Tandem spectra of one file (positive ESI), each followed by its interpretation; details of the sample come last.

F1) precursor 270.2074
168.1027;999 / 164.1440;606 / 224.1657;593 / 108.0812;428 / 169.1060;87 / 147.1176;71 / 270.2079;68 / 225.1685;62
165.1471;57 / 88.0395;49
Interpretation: C15H28NO3+; most likely C15H27NO3 as [M+H]+. No structure assigned. Estimated probability 0.94. RT = 3.7 min.
Peak assignments: m/z 88.0395 C3H6NO2+ | m/z 108.0812 C7H10N+ | m/z 147.1176 C11H15+ | m/z 164.1440 C11H18N+ | m/z 168.1027 C9H14NO2+ | m/z 224.1657 C13H22NO2+ loss of C2H6O | m/z 270.2079 precursor

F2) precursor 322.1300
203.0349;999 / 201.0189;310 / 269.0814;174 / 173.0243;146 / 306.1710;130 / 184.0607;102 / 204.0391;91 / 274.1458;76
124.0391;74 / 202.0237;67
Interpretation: Tentative: Heraclenol (C16H16O6, [M+NH4]+), CC(C)(O)C(O)COc1c2occc2cc2ccc(=O)oc12, or a close isomer. Ambiguous: Oxypeucedanin (CC(C)(O)C(O)COc1c2ccoc2cc2oc(=O)ccc12) fits too. RT = 4.0 min.
Peak assignments: m/z 203.0349 C11H7O4+ | m/z 269.0814 C16H13O4+ loss of 2 H2O + NH3

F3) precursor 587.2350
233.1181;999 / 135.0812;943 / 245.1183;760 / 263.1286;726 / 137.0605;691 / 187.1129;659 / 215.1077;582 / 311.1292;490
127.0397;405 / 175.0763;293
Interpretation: C27H39O14+; most likely C27H38O14 as [M+H]+. No structure assigned. Estimated probability 0.94. RT = 3.7 min.
Peak assignments: m/z 127.0397 C6H7O3+ | m/z 135.0812 C9H11O+ | m/z 137.0605 C8H9O2+ | m/z 175.0763 C11H11O2+ | m/z 187.1129 C13H15O+ | m/z 215.1077 C14H15O2+ | m/z 233.1181 C14H17O3+ | m/z 245.1183 C15H17O3+ | m/z 263.1286 C15H19O4+ | m/z 311.1292 C19H19O4+

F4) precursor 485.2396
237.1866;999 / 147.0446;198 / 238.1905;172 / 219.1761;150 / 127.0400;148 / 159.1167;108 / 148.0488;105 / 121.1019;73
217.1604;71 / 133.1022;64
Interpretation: Composition C24H37O10+; not identified further. Likely class: Prenol lipids. Estimated probability 0.99. RT = 4.2 min.
Peak assignments: m/z 121.1019 C9H13+ | m/z 127.0400 C6H7O3+ | m/z 133.1022 C10H13+ | m/z 147.0446 C9H7O2+ | m/z 159.1167 C12H15+ | m/z 217.1604 C15H21O+ | m/z 219.1761 C15H23O+ | m/z 237.1866 C15H25O2+

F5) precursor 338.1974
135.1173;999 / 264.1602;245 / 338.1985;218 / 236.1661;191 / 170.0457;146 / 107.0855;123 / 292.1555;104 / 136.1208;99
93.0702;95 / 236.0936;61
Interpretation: C18H28NO5+; most likely C18H27NO5 as [M+H]+. No structure assigned. Estimated probability 0.78. RT = 3.9 min.
Peak assignments: m/z 93.0702 C7H9+ | m/z 107.0855 C8H11+ | m/z 135.1173 C10H15+ | m/z 170.0457 C7H8NO4+ | m/z 236.0936 C12H14NO4+ | m/z 236.1661 C14H22NO2+ | m/z 264.1602 C15H22NO3+ loss of C3H6O2 | m/z 292.1555 C16H22NO4+ loss of C2H6O | m/z 338.1985 precursor

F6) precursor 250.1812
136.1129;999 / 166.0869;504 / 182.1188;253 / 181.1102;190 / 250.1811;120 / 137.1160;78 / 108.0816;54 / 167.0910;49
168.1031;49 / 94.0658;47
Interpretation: C15H24NO2+; most likely C15H23NO2 as [M+H]+. No structure assigned. Likely class: Carboxylic acids and derivatives. Estimated probability 0.95. RT = 3.8 min.
Peak assignments: m/z 94.0658 C6H8N+ | m/z 108.0816 C7H10N+ | m/z 136.1129 C9H14N+ | m/z 166.0869 C9H12NO2+ loss of C6H12 | m/z 168.1031 C9H14NO2+ loss of C6H10 | m/z 181.1102 C10H15NO2+• | m/z 182.1188 C10H16NO2+ loss of C5H8 | m/z 250.1811 precursor

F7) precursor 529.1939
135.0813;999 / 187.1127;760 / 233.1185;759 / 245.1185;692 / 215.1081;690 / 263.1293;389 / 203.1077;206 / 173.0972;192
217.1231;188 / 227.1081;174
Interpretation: Composition C24H33O13+; not identified further. Estimated probability 0.98. RT = 3.6 min.
Peak assignments: m/z 135.0813 C9H11O+ | m/z 173.0972 C12H13O+ | m/z 187.1127 C13H15O+ | m/z 203.1077 C13H15O2+ | m/z 215.1081 C14H15O2+ | m/z 217.1231 C14H17O2+ | m/z 227.1081 C15H15O2+ | m/z 233.1185 C14H17O3+ | m/z 245.1185 C15H17O3+ | m/z 263.1293 C15H19O4+

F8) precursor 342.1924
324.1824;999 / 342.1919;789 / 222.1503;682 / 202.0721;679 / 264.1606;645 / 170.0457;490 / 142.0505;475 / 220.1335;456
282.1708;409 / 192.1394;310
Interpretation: Composition C17H28NO6+; not identified further. Estimated probability 0.93. RT = 3.8 min.
Peak assignments: m/z 142.0505 C6H8NO3+ | m/z 170.0457 C7H8NO4+ | m/z 192.1394 C12H18NO+ | m/z 202.0721 C8H12NO5+ | m/z 220.1335 C13H18NO2+ | m/z 222.1503 C13H20NO2+ | m/z 264.1606 C15H22NO3+ loss of C2H6O3 | m/z 282.1708 C15H24NO4+ loss of C2H4O2 | m/z 324.1824 C17H26NO5+ loss of H2O | m/z 342.1919 precursor

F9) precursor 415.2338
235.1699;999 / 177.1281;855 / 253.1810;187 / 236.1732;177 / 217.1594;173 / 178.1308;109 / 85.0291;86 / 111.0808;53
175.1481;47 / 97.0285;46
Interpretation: Level 3: related to the [M+H]+ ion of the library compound, CC(=O)CCC1=C(C)C(OC2OC(CO)C(O)C(O)C2O)C(O)CC1(C)C, with +C2H2 (+26.0157 Da). (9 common, 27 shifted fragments) Formula C21H34O8, [M+H]+. Treat the relationship as a lead only. RT = 3.4 min.
Peak assignments: m/z 85.0291 C4H5O2+ | m/z 97.0285 C5H5O2+ | m/z 111.0808 C7H11O+ | m/z 175.1481 C13H19+ | m/z 177.1281 C12H17O+ | m/z 217.1594 C15H21O+ | m/z 235.1699 C15H23O2+ | m/z 253.1810 C15H25O3+

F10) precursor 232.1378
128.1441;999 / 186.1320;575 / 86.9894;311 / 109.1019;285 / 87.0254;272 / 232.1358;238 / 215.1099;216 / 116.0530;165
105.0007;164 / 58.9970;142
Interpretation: Composition C11H22NO2S+; not identified further. Estimated probability 1.00. RT = 4.4 min.
Peak assignments: m/z 86.9894 C3H3OS+ | m/z 105.0007 C3H5O2S+ | m/z 109.1019 C8H13+ | m/z 116.0530 C5H10NS+ | m/z 128.1441 C8H18N+ | m/z 186.1320 C10H20NS+ loss of CH2O2 | m/z 215.1099 C11H19O2S+ loss of NH3 | m/z 232.1358 precursor

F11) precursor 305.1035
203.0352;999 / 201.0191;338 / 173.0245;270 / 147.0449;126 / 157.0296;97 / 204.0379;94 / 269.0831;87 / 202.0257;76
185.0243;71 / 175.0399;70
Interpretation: Putatively Heraclenol (C16H16O6, [M+H]+): CC(C)(O)C(O)COc1c2occc2cc2ccc(=O)oc12. RT = 4.0 min.
Peak assignments: m/z 147.0449 C9H7O2+ | m/z 175.0399 C10H7O3+ | m/z 203.0352 C11H7O4+ (*Oc1c2occc2cc2ccc(=O)oc12) | m/z 269.0831 C16H13O4+ loss of 2 H2O

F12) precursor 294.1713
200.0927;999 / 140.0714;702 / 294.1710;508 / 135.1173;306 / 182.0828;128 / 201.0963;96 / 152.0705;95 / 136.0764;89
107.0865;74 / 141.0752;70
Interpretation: Composition C16H24NO4+; not identified further. Estimated probability 0.91. RT = 4.5 min.
Peak assignments: m/z 107.0865 C8H11+ | m/z 135.1173 C10H15+ | m/z 136.0764 C8H10NO+ | m/z 140.0714 C7H10NO2+ | m/z 152.0705 C8H10NO2+ | m/z 182.0828 C9H12NO3+ | m/z 200.0927 C9H14NO4+ loss of C7H10 | m/z 294.1710 precursor

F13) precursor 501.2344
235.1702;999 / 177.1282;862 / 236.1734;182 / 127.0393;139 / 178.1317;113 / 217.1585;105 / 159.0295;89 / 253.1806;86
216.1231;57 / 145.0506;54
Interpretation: C24H37O11+; most likely C24H36O11 as [M+H]+. No structure assigned. Estimated probability 0.93. RT = 3.7 min.
Peak assignments: m/z 127.0393 C6H7O3+ | m/z 145.0506 C6H9O4+ | m/z 159.0295 C6H7O5+ | m/z 177.1282 C12H17O+ | m/z 217.1585 C15H21O+ | m/z 235.1702 C15H23O2+ | m/z 253.1806 C15H25O3+

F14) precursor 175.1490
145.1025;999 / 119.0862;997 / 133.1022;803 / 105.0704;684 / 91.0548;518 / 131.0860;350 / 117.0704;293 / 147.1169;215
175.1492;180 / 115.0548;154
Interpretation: Composition C13H19+; not identified further. Estimated probability 0.99. RT = 4.6 min.
Peak assignments: m/z 91.0548 C7H7+ loss of C6H12 | m/z 105.0704 C8H9+ loss of C5H10 | m/z 117.0704 C9H9+ loss of C4H10 | m/z 119.0862 C9H11+ loss of C4H8 | m/z 131.0860 C10H11+ loss of C3H8 | m/z 133.1022 C10H13+ loss of C3H6 | m/z 145.1025 C11H13+ loss of C2H6 | m/z 147.1169 C11H15+ loss of C2H4 | m/z 175.1492 precursor

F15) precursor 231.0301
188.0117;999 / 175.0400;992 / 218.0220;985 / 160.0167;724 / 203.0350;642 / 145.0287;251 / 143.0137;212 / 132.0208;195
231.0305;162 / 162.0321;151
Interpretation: Composition C12H7O5+; not identified further. Estimated probability 0.95. RT = 4.3 min.
Peak assignments: m/z 145.0287 C9H5O2+ loss of C3H2O3 | m/z 162.0321 C9H6O3+• | m/z 175.0400 C10H7O3+ loss of C2O2 | m/z 203.0350 C11H7O4+ loss of CO | m/z 218.0220 C11H6O5+• | m/z 231.0305 precursor

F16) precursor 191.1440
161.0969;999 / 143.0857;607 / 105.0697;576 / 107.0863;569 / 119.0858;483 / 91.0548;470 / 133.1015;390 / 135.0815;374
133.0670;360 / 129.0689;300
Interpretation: Composition C13H19O+; not identified further. Estimated probability 1.00. RT = 3.6 min.
Peak assignments: m/z 91.0548 C7H7+ | m/z 105.0697 C8H9+ loss of C5H10O | m/z 107.0863 C8H11+ loss of C5H8O | m/z 119.0858 C9H11+ loss of C4H8O | m/z 133.1015 C10H13+ loss of C3H6O | m/z 135.0815 C9H11O+ loss of C4H8 | m/z 143.0857 C11H11+ loss of C2H8O | m/z 161.0969 C11H13O+ loss of C2H6

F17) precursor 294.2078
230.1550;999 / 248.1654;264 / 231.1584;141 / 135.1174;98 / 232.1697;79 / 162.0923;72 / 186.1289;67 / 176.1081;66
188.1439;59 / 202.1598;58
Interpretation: C17H28NO3+; most likely C17H27NO3 as [M+H]+. No structure assigned. Estimated probability 0.76. RT = 3.7 min.
Peak assignments: m/z 135.1174 C10H15+ | m/z 162.0923 C10H12NO+ | m/z 176.1081 C11H14NO+ | m/z 188.1439 C13H18N+ | m/z 202.1598 C14H20N+ loss of C3H8O3 | m/z 230.1550 C15H20NO+ loss of C2H8O2 | m/z 232.1697 C15H22NO+ loss of C2H6O2 | m/z 248.1654 C15H22NO2+ loss of C2H6O

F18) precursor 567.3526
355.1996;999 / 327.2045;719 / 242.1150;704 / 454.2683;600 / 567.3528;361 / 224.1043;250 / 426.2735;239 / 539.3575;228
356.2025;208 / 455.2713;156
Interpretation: C27H47N6O7+; most likely C27H46N6O7 as [M+H]+. No structure assigned. Likely class: Carboxylic acids and derivatives. Estimated probability 1.00. RT = 4.3 min.
Peak assignments: m/z 224.1043 C10H14N3O3+ | m/z 242.1150 C10H16N3O4+ | m/z 327.2045 C15H27N4O4+ | m/z 355.1996 C16H27N4O5+ | m/z 426.2735 C20H36N5O5+ | m/z 454.2683 C21H36N5O6+ | m/z 539.3575 C26H47N6O6+ loss of CO | m/z 567.3528 precursor
Ranked candidates for C27H46N6O7 [M+H]+: Cyclo(glycylleucylvalylleucylprolylseryl), CC(C)CC1N=C(O)C(C(C)C)N=C(O)C(CC(C)C)N=C(O)CN=C(O)C(CO)N=C(O)C2CCCN2C1=O: 0.09 | CCC(C)C1NC(=O)CNC(=O)C(CO)NC(=O)C2CCCN2C(=O)C(C(C)CC)NC(=O)C(C(C)C)NC1=O (in silico): 0.06 | not listed: 0.85

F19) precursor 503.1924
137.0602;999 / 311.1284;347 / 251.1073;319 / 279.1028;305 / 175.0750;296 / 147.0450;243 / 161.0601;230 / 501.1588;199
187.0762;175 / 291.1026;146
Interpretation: Composition C26H31O10+; not identified further. Estimated probability 1.00. RT = 3.5 min.
Peak assignments: m/z 137.0602 C8H9O2+ | m/z 147.0450 C9H7O2+ | m/z 161.0601 C10H9O2+ | m/z 175.0750 C11H11O2+ | m/z 187.0762 C12H11O2+ | m/z 251.1073 C17H15O2+ | m/z 279.1028 C18H15O3+ | m/z 291.1026 C19H15O3+ | m/z 311.1284 C19H19O4+

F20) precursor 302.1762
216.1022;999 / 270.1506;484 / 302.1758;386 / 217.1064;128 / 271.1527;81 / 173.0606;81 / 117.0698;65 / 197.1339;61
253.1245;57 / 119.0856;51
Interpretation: C18H23NO3, seen as [M+H]+. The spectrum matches Spirotetramat BYI08330-enol, COC1CCC2(CC1)NC(=O)C(c1cc(C)ccc1C)=C2O (MSI level 2). RT = 4.5 min.
Peak assignments: m/z 117.0698 C9H9+ | m/z 119.0856 C9H11+ | m/z 173.0606 C11H9O2+ | m/z 197.1339 C15H17+ | m/z 216.1022 C13H14NO2+ loss of C5H10O | m/z 253.1245 C17H17O2+ loss of CH7NO | m/z 270.1506 C17H20NO2+ loss of CH4O | m/z 302.1758 precursor

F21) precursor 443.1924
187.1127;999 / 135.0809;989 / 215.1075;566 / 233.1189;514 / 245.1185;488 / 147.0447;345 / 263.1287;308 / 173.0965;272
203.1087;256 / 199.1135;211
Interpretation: C21H31O10+; most likely C21H30O10 as [M+H]+. No structure assigned. Estimated probability 0.97. RT = 3.4 min.
Peak assignments: m/z 135.0809 C9H11O+ | m/z 147.0447 C9H7O2+ | m/z 173.0965 C12H13O+ | m/z 187.1127 C13H15O+ | m/z 199.1135 C14H15O+ | m/z 203.1087 C13H15O2+ | m/z 215.1075 C14H15O2+ | m/z 233.1189 C14H17O3+ | m/z 245.1185 C15H17O3+ | m/z 263.1287 C15H19O4+
Ranked candidates for C21H30O10 [M+H]+: CC(C=CC1(O)C(C)=CC(=O)CC1(C)COC1OC(CO)C(O)C(O)C1O)=CC(=O)O: 0.08 | CC(C=CC1(O)C(COC2OC(CO)C(O)C(O)C2O)=CC(=O)CC1(C)C)=CC(=O)O: 0.05 | not listed: 0.87

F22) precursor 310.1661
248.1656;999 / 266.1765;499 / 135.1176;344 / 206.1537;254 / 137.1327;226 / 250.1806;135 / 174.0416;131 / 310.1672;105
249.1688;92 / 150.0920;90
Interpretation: Ion formula probably C16H24NO5+. Estimated probability 0.89. RT = 3.9 min.
Peak assignments: m/z 135.1176 C10H15+ | m/z 137.1327 C10H17+ | m/z 150.0920 C9H12NO+ | m/z 174.0416 C6H8NO5+ | m/z 206.1537 C13H20NO+ | m/z 248.1656 C15H22NO2+ loss of CH2O3 | m/z 266.1765 C15H24NO3+ loss of CO2 | m/z 310.1672 precursor

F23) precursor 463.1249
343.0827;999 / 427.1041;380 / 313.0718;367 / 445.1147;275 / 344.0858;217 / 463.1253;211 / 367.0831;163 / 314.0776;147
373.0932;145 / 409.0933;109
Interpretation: Formula C22H22O11, ion [M+H]+. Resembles Scoparin (COc1cc(-c2cc(=O)c3c(O)cc(O)c(C4OC(CO)C(O)C(O)C4O)c3o2)ccc1O) but not peak for peak; possibly an isomer. The isomer Isoscoparin (COc1cc(-c2cc(=O)c3c(O)c(C4OC(CO)C(O)C(O)C4O)c(O)cc3o2)ccc1O) fits about as well. RT = 3.5 min.
Peak assignments: m/z 313.0718 C17H13O6+ | m/z 343.0827 C18H15O7+ | m/z 367.0831 C20H15O7+ loss of C2H8O4 | m/z 373.0932 C19H17O8+ loss of C3H6O3 | m/z 409.0933 C22H17O8+ loss of 3 H2O | m/z 427.1041 C22H19O9+ loss of 2 H2O | m/z 445.1147 C22H21O10+ loss of H2O | m/z 463.1253 precursor

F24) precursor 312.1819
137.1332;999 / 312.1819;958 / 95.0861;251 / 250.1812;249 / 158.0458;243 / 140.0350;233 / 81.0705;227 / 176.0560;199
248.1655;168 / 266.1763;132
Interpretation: Composition C16H26NO5+; not identified further. Estimated probability 1.00. RT = 3.9 min.
Peak assignments: m/z 81.0705 C6H9+ | m/z 95.0861 C7H11+ | m/z 137.1332 C10H17+ | m/z 140.0350 C6H6NO3+ | m/z 158.0458 C6H8NO4+ | m/z 176.0560 C6H10NO5+ | m/z 248.1655 C15H22NO2+ loss of CH2O2 + H2O | m/z 250.1812 C15H24NO2+ loss of CH2O3 | m/z 266.1763 C15H24NO3+ loss of CH2O2 | m/z 312.1819 precursor

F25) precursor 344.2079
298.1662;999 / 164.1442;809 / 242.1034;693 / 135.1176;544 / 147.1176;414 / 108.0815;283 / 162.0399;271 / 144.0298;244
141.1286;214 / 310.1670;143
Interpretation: Best formula C17H29NO6 as [M+H]+; not identified further. RT = 3.5 min.
Peak assignments: m/z 108.0815 C7H10N+ | m/z 135.1176 C10H15+ | m/z 141.1286 C9H17O+ | m/z 144.0298 C5H6NO4+ | m/z 147.1176 C11H15+ | m/z 162.0399 C5H8NO5+ | m/z 164.1442 C11H18N+ | m/z 242.1034 C11H16NO5+ | m/z 298.1662 C15H24NO5+ loss of C2H6O | m/z 310.1670 C16H24NO5+ loss of CH6O

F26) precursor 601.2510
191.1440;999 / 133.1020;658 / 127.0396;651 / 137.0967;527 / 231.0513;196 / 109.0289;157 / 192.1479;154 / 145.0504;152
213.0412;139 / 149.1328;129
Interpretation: C28H41O14+; most likely C28H40O14 as [M+H]+. No structure assigned. Estimated probability 0.95. RT = 4.2 min.
Peak assignments: m/z 109.0289 C6H5O2+ | m/z 127.0396 C6H7O3+ | m/z 133.1020 C10H13+ | m/z 137.0967 C9H13O+ | m/z 145.0504 C6H9O4+ | m/z 149.1328 C11H17+ | m/z 191.1440 C13H19O+ | m/z 213.0412 C9H9O6+ | m/z 231.0513 C9H11O7+
Ranked candidates for C28H40O14 [M+H]+: CC1=CC(=O)CC(C)(C)C1C=CC(C)OC1OC(COC(=O)CC(=O)O)C(O)C(OC(=O)CC(C)(O)CC(=O)O)C1O (in silico): 0.19 | not listed: 0.81

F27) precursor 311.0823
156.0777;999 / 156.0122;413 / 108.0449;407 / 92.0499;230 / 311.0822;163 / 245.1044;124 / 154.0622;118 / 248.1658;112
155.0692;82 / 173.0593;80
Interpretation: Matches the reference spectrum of Sulfadimethoxine. Formula C12H14N4O4S, ion [M+H]+, structure COc1cc(NS(=O)(=O)c2ccc(N)cc2)nc(OC)n1. Ambiguous: Sulfadoxine (COc1ncnc(NS(=O)(=O)c2ccc(N)cc2)c1OC) fits too. RT = 4.0 min.
Peak assignments: m/z 92.0499 C6H6N+ | m/z 108.0449 C6H6NO+ | m/z 154.0622 C6H8N3O2+ | m/z 156.0122 C6H6NO2S+ | m/z 156.0777 C6H10N3O2+ | m/z 245.1044 C12H13N4O2+ loss of H2O2S | m/z 311.0822 precursor

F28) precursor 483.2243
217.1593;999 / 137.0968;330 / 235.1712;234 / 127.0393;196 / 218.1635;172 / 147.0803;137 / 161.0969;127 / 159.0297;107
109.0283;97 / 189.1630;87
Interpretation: Composition C24H35O10+; not identified further. Estimated probability 0.99. RT = 4.6 min.
Peak assignments: m/z 109.0283 C6H5O2+ | m/z 127.0393 C6H7O3+ | m/z 137.0968 C9H13O+ | m/z 147.0803 C10H11O+ | m/z 159.0297 C6H7O5+ | m/z 161.0969 C11H13O+ | m/z 217.1593 C15H21O+ | m/z 235.1712 C15H23O2+

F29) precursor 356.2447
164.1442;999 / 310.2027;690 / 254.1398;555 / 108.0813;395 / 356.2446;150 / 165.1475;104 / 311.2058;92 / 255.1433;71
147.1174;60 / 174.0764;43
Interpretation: C19H34NO5+; most likely C19H33NO5 as [M+H]+. No structure assigned. Estimated probability 0.94. RT = 4.4 min.
Peak assignments: m/z 108.0813 C7H10N+ | m/z 147.1174 C11H15+ | m/z 164.1442 C11H18N+ | m/z 174.0764 C7H12NO4+ | m/z 254.1398 C13H20NO4+ | m/z 310.2027 C17H28NO4+ loss of C2H6O | m/z 356.2446 precursor

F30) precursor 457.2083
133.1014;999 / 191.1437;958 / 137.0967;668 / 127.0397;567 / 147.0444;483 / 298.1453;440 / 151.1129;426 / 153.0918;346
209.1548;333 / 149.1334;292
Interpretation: C22H33O10+; most likely C22H32O10 as [M+H]+. No structure assigned. Estimated probability 0.90. RT = 3.6 min.
Peak assignments: m/z 127.0397 C6H7O3+ | m/z 133.1014 C10H13+ | m/z 137.0967 C9H13O+ | m/z 147.0444 C9H7O2+ | m/z 149.1334 C11H17+ | m/z 151.1129 C10H15O+ | m/z 153.0918 C9H13O2+ | m/z 191.1437 C13H19O+ | m/z 209.1548 C13H21O2+
Ranked candidates for C22H32O10 [M+H]+: CC1=CC(=O)CC(C)(C)C1C=CC(C)OC1OC(COC(=O)CC(=O)O)C(O)C(O)C1O (in silico): 0.19 | not listed: 0.81

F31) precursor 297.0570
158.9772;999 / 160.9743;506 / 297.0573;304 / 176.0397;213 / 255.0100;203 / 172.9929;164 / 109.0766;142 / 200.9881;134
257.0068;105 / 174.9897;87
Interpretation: [M+H]+ of imazalil (C14H14Cl2N2O); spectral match. C=CCOC(Cn1ccnc1)c1ccc(Cl)cc1Cl. RT = 4.5 min.
Peak assignments: m/z 109.0766 C6H9N2+ | m/z 158.9772 C7H5Cl2+ | m/z 172.9929 C8H7Cl2+ | m/z 176.0397 C11H9Cl+• | m/z 200.9881 C9H7Cl2O+ loss of C5H8N2 | m/z 255.0100 C11H9Cl2N2O+ loss of C3H6 | m/z 297.0573 precursor

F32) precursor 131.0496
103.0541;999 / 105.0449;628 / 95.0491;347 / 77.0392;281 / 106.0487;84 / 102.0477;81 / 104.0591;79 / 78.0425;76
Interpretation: Composition C9H7O+; not identified further. Estimated probability 1.00. RT = 3.3 min.
Peak assignments: m/z 77.0392 C6H5+ loss of C3H2O | m/z 103.0541 C8H7+ loss of CO

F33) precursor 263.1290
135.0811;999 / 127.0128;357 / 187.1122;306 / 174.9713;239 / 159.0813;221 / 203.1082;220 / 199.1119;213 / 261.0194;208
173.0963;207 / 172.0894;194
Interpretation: Composition C15H19O4+; not identified further. Estimated probability 1.00. RT = 3.4 min.
Peak assignments: m/z 135.0811 C9H11O+ | m/z 159.0813 C11H11O+ | m/z 172.0894 C12H12O+• | m/z 173.0963 C12H13O+ loss of C3H6O3 | m/z 187.1122 C13H15O+ loss of C2H4O3 | m/z 199.1119 C14H15O+ loss of CH2O2 + H2O | m/z 203.1082 C13H15O2+ loss of C2H4O2

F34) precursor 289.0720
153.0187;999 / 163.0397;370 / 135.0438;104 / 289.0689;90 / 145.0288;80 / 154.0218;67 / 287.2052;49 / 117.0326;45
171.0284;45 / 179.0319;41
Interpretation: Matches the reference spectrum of Eriodictyol. Formula C15H12O6, ion [M+H]+, structure O=C1CC(c2ccc(O)c(O)c2)Oc2cc(O)cc(O)c21. Alternative with the same formula: O=C1c2cc(O)cc(O)c2OCC1c1ccc(O)c(O)c1. RT = 3.4 min.
Peak assignments: m/z 135.0438 C8H7O2+ | m/z 145.0288 C9H5O2+ | m/z 153.0187 C7H5O4+ | m/z 163.0397 C9H7O3+ | m/z 289.0689 precursor

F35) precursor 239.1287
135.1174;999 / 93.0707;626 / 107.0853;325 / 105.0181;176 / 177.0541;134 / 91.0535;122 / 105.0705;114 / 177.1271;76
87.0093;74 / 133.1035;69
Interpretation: C13H19O4+; most likely C13H18O4 as [M+H]+. No structure assigned. Estimated probability 0.93. RT = 3.5 min.
Peak assignments: m/z 91.0535 C7H7+ | m/z 93.0707 C7H9+ | m/z 105.0181 C3H5O4+ | m/z 105.0705 C8H9+ | m/z 107.0853 C8H11+ | m/z 135.1174 C10H15+ | m/z 177.0541 C10H9O3+ loss of C3H10O | m/z 177.1271 C12H17O+ loss of CH2O3

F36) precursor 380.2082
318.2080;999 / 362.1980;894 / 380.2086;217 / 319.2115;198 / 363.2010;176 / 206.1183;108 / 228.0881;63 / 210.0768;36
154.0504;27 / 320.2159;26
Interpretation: Ion formula probably C20H30NO6+. Estimated probability 0.86. RT = 4.2 min.
Peak assignments: m/z 206.1183 C12H16NO2+ | m/z 228.0881 C10H14NO5+ | m/z 318.2080 C19H28NO3+ loss of CH2O3 | m/z 362.1980 C20H28NO5+ loss of H2O | m/z 380.2086 precursor

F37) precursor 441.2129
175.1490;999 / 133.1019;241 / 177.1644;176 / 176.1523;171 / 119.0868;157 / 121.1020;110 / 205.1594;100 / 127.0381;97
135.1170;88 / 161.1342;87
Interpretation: Composition C22H33O9+; not identified further. Estimated probability 0.99. RT = 4.6 min.
Peak assignments: m/z 119.0868 C9H11+ | m/z 121.1020 C9H13+ | m/z 133.1019 C10H13+ | m/z 135.1170 C10H15+ | m/z 161.1342 C12H17+ | m/z 175.1490 C13H19+ | m/z 177.1644 C13H21+ | m/z 205.1594 C14H21O+

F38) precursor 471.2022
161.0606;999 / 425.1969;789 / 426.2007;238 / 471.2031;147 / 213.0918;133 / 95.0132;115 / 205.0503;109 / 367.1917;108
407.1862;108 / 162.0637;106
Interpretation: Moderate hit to Limonin, CC1(C)OC2CC(=O)OCC23C1CC(=O)C1(C)C3CCC2(C)C(c3ccoc3)OC(=O)C3OC321; C26H30O8 as [M+H]+. The formula is firmer than the structure. RT = 3.4 min.
Peak assignments: m/z 95.0132 C5H3O2+ | m/z 161.0606 C10H9O2+ | m/z 205.0503 C11H9O4+ | m/z 213.0918 C14H13O2+ | m/z 367.1917 C23H27O4+ | m/z 407.1862 C25H27O5+ loss of CH2O2 + H2O | m/z 425.1969 C25H29O6+ loss of CH2O2 | m/z 471.2031 precursor

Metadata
Source given for the study: food metagenome
Acquired on: maXis
Preparation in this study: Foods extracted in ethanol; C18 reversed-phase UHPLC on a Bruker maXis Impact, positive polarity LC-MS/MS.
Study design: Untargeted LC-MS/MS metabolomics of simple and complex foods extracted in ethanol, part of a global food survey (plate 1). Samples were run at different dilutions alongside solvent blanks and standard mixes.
Dose: 1x dilution
Material: food
Extract: ethanol
Method: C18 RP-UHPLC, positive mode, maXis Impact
Dataset: FOOD Project - Plate 1
